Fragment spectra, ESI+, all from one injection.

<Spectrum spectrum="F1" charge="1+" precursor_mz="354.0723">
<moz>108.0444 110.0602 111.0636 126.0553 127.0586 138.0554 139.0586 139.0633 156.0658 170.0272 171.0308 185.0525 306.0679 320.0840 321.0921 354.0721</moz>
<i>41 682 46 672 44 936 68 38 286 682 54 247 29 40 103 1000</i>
<annotation>"C6H6NO+" "C6H8NO+" "" "C6H8NO2+" "" "" "" "" "" "C7H8NO2S+" "" "C8H7F2N2O+" "" "C15H12F2N3O3+" "C15H13F2N3O3+•" "C15H14F2N3O3S+ (precursor)"</annotation>
</Spectrum>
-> Formula C15H13F2N3O3S, ion [M+H]+. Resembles 4'-O-Demethyl pantoprazole sulfide (COc1c(CSc2nc3ccc(OC(F)F)cc3[nH]2)[nH]ccc1=O) but not peak for peak; possibly an isomer. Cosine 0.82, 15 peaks. Eluted at 3.2 min.

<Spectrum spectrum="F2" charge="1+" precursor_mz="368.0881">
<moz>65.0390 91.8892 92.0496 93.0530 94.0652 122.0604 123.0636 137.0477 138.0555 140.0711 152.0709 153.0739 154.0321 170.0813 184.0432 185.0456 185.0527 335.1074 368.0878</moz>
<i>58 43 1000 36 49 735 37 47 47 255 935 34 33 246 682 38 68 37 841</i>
<annotation>"" "" "C6H6N+" "" "C6H8N+" "C7H8NO+" "" "" "" "" "C8H10NO2+ from *Cc1nccc(OC)c1OC" "" "" "" "" "" "C8H7F2N2O+ from *c1nc2cc(OC(F)F)ccc2[nH]1" "" "C16H16F2N3O3S+ (precursor)"</annotation>
</Spectrum>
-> [M+H]+ of Pantoprazole sulfide (C16H15F2N3O3S); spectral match. COc1ccnc(CSc2nc3cc(OC(F)F)ccc3[nH]2)c1OC A positional isomer or stereoisomer could give the same spectrum. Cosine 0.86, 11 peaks. Eluted at 3.3 min.

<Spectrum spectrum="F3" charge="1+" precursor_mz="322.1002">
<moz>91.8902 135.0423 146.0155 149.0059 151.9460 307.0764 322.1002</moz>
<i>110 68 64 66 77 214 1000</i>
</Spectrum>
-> Unknown. Eluted at 3.4 min.

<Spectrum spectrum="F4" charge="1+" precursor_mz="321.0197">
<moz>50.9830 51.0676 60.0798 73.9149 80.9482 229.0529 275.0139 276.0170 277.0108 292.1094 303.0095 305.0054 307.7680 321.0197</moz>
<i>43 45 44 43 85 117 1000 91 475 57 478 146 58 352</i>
<annotation>"" "" "" "" "" "C13H10ClN2+" "C14H9Cl2N2+" "" "" "" "C15H9Cl2N2O+" "" "" "C15H11Cl2N2O2+ (precursor)"</annotation>
</Spectrum>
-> Likely formula C15H10Cl2N2O2 ([M+H]+, ion C15H11Cl2N2O2+). (p = 0.96). Eluted at 3.9 min.
Possible structures for C15H10Cl2N2O2 [M+H]+ (probability): lorazepam, O=C1Nc2ccc(Cl)cc2C(c2ccccc2Cl)=NC1O 26% | 3,7-dichloro-4-hydroxy-5-phenyl-3H-1,4-benzodiazepin-2-one, O=C1N=c2ccc(Cl)cc2=C(c2ccccc2)N(O)C1Cl 9% | something else 65%

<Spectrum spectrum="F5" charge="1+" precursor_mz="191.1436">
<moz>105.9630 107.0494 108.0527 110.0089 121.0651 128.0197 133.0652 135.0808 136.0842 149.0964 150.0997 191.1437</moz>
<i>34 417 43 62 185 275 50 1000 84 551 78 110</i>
<annotation>"" "C7H7O+" "" "" "C8H9O+" "" "C9H9O+" "C9H11O+" "" "C10H13O+" "" "C13H19O+ (precursor)"</annotation>
</Spectrum>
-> Ion formula C13H19O+; adduct and structure open. (p = 1.00). Eluted at 4.6 min.

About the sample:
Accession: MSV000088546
